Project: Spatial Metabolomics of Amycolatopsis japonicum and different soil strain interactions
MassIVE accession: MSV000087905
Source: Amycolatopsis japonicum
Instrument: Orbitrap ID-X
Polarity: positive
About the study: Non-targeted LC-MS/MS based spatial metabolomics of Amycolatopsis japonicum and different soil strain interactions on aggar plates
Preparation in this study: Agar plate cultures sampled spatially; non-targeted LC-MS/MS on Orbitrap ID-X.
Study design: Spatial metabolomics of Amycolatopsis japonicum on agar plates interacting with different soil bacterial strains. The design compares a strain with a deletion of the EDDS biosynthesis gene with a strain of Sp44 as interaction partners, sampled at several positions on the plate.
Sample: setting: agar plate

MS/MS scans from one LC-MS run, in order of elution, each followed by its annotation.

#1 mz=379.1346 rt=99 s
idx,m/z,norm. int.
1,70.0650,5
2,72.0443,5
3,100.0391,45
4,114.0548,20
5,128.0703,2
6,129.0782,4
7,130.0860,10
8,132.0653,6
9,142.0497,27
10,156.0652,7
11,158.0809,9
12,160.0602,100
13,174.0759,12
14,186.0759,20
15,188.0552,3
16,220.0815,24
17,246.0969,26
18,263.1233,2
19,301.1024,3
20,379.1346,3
Likely formula C14H22N2O10 ([M+H]+, ion C14H23N2O10+). Class: Carboxylic acids and derivatives.
Annotated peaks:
  70.0650 C4H8N+
  72.0443 C3H6NO+
  100.0391 C4H6NO2+
  114.0548 C5H8NO2+
  130.0860 C6H12NO2+
  132.0653 C5H10NO3+
  142.0497 C6H8NO3+
  156.0652 C7H10NO3+
  158.0809 C7H12NO3+
  160.0602 C6H10NO4+
  174.0759 C7H12NO4+
  186.0759 C8H12NO4+ (loss of C6H11NO6)
  220.0815 C8H14NO6+ (loss of C6H9NO4)
  246.0969 C10H16NO6+ (loss of C4H7NO4)
  379.1346 precursor

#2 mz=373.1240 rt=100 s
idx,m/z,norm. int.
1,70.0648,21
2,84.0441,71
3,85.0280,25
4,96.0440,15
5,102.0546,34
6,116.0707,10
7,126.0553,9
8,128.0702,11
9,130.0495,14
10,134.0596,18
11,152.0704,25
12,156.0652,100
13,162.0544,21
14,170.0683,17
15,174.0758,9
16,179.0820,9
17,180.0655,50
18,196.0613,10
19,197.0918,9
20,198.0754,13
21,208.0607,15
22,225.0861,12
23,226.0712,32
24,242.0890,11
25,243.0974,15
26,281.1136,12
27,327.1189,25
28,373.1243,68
Likely formula C15H20N2O9 ([M+H]+, ion C15H21N2O9+).
Annotated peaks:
  70.0648 C4H8N+
  84.0441 C4H6NO+
  85.0280 C4H5O2+
  96.0440 C5H6NO+
  102.0546 C4H8NO2+
  116.0707 C5H10NO2+
  126.0553 C6H8NO2+
  128.0702 C6H10NO2+
  130.0495 C5H8NO3+
  134.0596 C8H8NO+
  152.0704 C8H10NO2+
  156.0652 C7H10NO3+
  162.0544 C9H8NO2+
  170.0683 C7H10N2O3+•
  174.0758 C7H12NO4+ (loss of C8H9NO5)
  179.0820 C9H11N2O2+ (loss of C6H10O7)
  180.0655 C9H10NO3+ (loss of C6H11NO6)
  197.0918 C9H13N2O3+ (loss of C6H8O6)
  198.0754 C9H12NO4+ (loss of C6H9NO5)
  208.0607 C10H10NO4+ (loss of C5H11NO5)
  225.0861 C10H13N2O4+ (loss of C5H8O5)
  226.0712 C10H12NO5+ (loss of C5H9NO4)
  242.0890 C10H14N2O5+•
  243.0974 C10H15N2O5+ (loss of C5H6O4)
  281.1136 C13H17N2O5+ (loss of C2H4O4)
  327.1189 C14H19N2O7+ (loss of CH2O2)
  373.1243 precursor

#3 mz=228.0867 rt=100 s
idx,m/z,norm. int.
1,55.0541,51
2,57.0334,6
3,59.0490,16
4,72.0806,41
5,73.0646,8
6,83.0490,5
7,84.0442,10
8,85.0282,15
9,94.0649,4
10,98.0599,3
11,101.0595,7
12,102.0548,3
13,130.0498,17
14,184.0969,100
The ion is C10H14NO5+.
Annotated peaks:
  55.0541 C4H7+ (loss of C6H7NO5)
  57.0334 C3H5O+ (loss of C7H9NO4)
  59.0490 C3H7O+ (loss of C7H7NO4)
  72.0806 C4H10N+ (loss of C6H4O5)
  73.0646 C4H9O+ (loss of C6H5NO4)
  83.0490 C5H7O+ (loss of C5H7NO4)
  84.0442 C4H6NO+ (loss of C6H8O4)
  85.0282 C4H5O2+ (loss of C6H9NO3)
  101.0595 C5H9O2+ (loss of C5H5NO3)
  130.0498 C5H8NO3+ (loss of C5H6O2)
  184.0969 C9H14NO3+ (loss of CO2)

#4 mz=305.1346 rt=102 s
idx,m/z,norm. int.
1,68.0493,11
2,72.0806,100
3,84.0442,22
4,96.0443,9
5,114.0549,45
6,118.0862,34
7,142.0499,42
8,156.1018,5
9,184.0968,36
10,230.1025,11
Likely formula C12H20N2O7 ([M+H]+, ion C12H21N2O7+). Class: Carboxylic acids and derivatives.
Structure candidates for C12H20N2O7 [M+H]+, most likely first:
  CC(C)C(NC(=O)CCC(NCC(=O)O)C(=O)O)C(=O)O (in silico), p=9%
  CC(C)C(NC(=O)CNC(CCC(=O)O)C(=O)O)C(=O)O, p=4%
  something else, p=87%
Annotated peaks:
  68.0493 C4H6N+
  72.0806 C4H10N+
  84.0442 C4H6NO+
  96.0443 C5H6NO+
  114.0549 C5H8NO2+ (loss of C7H13NO5)
  118.0862 C5H12NO2+ (loss of C7H9NO5)
  142.0499 C6H8NO3+ (loss of C6H13NO4)
  156.1018 C8H14NO2+ (loss of C4H7NO5)
  184.0968 C9H14NO3+ (loss of C3H7NO4)
  230.1025 C10H16NO5+ (loss of C2H5NO2)

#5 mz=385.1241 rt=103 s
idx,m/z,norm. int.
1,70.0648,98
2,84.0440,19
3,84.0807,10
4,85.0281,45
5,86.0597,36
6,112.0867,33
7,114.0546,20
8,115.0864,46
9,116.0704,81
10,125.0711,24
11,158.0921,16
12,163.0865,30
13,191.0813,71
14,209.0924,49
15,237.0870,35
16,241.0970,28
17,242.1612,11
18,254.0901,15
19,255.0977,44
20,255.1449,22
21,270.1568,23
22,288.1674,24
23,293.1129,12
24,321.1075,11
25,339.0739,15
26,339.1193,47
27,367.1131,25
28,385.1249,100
Tentative composition C16H21N2O9+.
Annotated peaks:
  70.0648 C4H8N+
  84.0440 C4H6NO+
  84.0807 C5H10N+
  85.0281 C4H5O2+
  86.0597 C4H8NO+
  114.0546 C5H8NO2+
  115.0864 C5H11N2O+
  116.0704 C5H10NO2+
  125.0711 C6H9N2O+
  163.0865 C9H11N2O+
  191.0813 C10H11N2O2+ (loss of C6H10O7)
  209.0924 C10H13N2O3+ (loss of C6H8O6)
  237.0870 C11H13N2O4+ (loss of C5H8O5)
  241.0970 C14H13N2O2+ (loss of C2H8O7)
  254.0901 C11H14N2O5+•
  255.0977 C11H15N2O5+ (loss of C5H6O4)
  293.1129 C14H17N2O5+ (loss of C2H4O4)
  321.1075 C15H17N2O6+ (loss of CH2O2 + H2O)
  339.1193 C15H19N2O7+ (loss of CH2O2)
  367.1131 C16H19N2O8+ (loss of H2O)
  385.1249 precursor

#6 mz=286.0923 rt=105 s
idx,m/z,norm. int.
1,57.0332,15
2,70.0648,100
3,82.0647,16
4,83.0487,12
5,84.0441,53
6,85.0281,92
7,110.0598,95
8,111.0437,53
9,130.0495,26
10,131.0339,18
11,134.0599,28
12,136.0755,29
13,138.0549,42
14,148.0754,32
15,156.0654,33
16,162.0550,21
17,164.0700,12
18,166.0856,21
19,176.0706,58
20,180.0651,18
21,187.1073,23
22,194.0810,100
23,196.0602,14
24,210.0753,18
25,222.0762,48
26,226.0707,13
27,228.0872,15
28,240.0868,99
The ion is C12H16NO7+. Class: Carboxylic acids and derivatives.
Annotated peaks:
  57.0332 C3H5O+
  70.0648 C4H8N+
  82.0647 C5H8N+
  83.0487 C5H7O+
  84.0441 C4H6NO+
  85.0281 C4H5O2+
  110.0598 C6H8NO+ (loss of C6H8O6)
  111.0437 C6H7O2+ (loss of C6H9NO5)
  130.0495 C5H8NO3+ (loss of C7H8O4)
  131.0339 C5H7O4+ (loss of C7H9NO3)
  134.0599 C8H8NO+ (loss of C4H8O6)
  136.0755 C8H10NO+ (loss of C4H6O6)
  138.0549 C7H8NO2+ (loss of C5H8O5)
  148.0754 C9H10NO+ (loss of C3H6O6)
  156.0654 C7H10NO3+ (loss of C5H6O4)
  162.0550 C9H8NO2+ (loss of C3H8O5)
  164.0700 C9H10NO2+ (loss of C3H6O5)
  166.0856 C9H12NO2+ (loss of C3H4O5)
  176.0706 C10H10NO2+ (loss of C2H6O5)
  180.0651 C9H10NO3+ (loss of C3H6O4)
  194.0810 C10H12NO3+ (loss of C2H4O4)
  196.0602 C9H10NO4+ (loss of C3H6O3)
  210.0753 C10H12NO4+ (loss of C2H4O3)
  222.0762 C11H12NO4+ (loss of CH2O2 + H2O)
  226.0707 C10H12NO5+ (loss of C2H4O2)
  228.0872 C10H14NO5+ (loss of C2H2O2)
  240.0868 C11H14NO5+ (loss of CH2O2)

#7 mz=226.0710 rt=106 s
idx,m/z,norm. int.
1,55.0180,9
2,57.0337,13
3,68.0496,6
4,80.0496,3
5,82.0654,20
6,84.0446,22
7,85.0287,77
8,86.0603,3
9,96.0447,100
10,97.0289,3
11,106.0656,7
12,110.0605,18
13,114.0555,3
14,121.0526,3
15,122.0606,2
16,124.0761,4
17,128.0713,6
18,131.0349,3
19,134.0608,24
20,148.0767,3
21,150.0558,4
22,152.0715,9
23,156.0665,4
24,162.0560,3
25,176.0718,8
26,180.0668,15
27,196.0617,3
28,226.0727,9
The ion is C10H12NO5+.
Annotated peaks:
  55.0180 C3H3O+ (loss of C7H9NO4)
  57.0337 C3H5O+ (loss of C7H7NO4)
  68.0496 C4H6N+ (loss of C6H6O5)
  82.0654 C5H8N+ (loss of C5H4O5)
  84.0446 C4H6NO+ (loss of C6H6O4)
  85.0287 C4H5O2+ (loss of C6H7NO3)
  96.0447 C5H6NO+ (loss of C5H6O4)
  106.0656 C7H8N+ (loss of C3H4O5)
  110.0605 C6H8NO+ (loss of C4H4O4)
  128.0713 C6H10NO2+ (loss of C4H2O3)
  134.0608 C8H8NO+ (loss of C2H4O4)
  226.0727 precursor

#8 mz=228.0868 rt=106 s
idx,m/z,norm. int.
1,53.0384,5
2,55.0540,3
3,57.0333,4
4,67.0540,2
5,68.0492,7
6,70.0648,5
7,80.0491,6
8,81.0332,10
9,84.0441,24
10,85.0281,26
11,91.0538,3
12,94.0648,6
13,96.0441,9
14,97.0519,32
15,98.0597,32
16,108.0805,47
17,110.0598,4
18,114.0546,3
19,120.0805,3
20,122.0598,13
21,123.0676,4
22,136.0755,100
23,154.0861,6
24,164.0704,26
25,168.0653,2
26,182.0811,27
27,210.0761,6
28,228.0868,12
The ion is C10H14NO5+. Class: Carboxylic acids and derivatives.
Annotated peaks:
  53.0384 C4H5+ (loss of C6H9NO5)
  57.0333 C3H5O+ (loss of C7H9NO4)
  68.0492 C4H6N+ (loss of C6H8O5)
  70.0648 C4H8N+ (loss of C6H6O5)
  80.0491 C5H6N+ (loss of C5H8O5)
  81.0332 C5H5O+ (loss of C5H9NO4)
  84.0441 C4H6NO+ (loss of C6H8O4)
  85.0281 C4H5O2+ (loss of C6H9NO3)
  94.0648 C6H8N+ (loss of C4H6O5)
  96.0441 C5H6NO+ (loss of C5H8O4)
  98.0597 C5H8NO+ (loss of C5H6O4)
  108.0805 C7H10N+ (loss of C3H4O5)
  110.0598 C6H8NO+ (loss of C4H6O4)
  122.0598 C7H8NO+ (loss of C3H6O4)
  136.0755 C8H10NO+ (loss of C2H4O4)
  154.0861 C8H12NO2+ (loss of C2H2O3)
  164.0704 C9H10NO2+ (loss of CH2O2 + H2O)
  182.0811 C9H12NO3+ (loss of CH2O2)
  210.0761 C10H12NO4+ (loss of H2O)
  228.0868 precursor
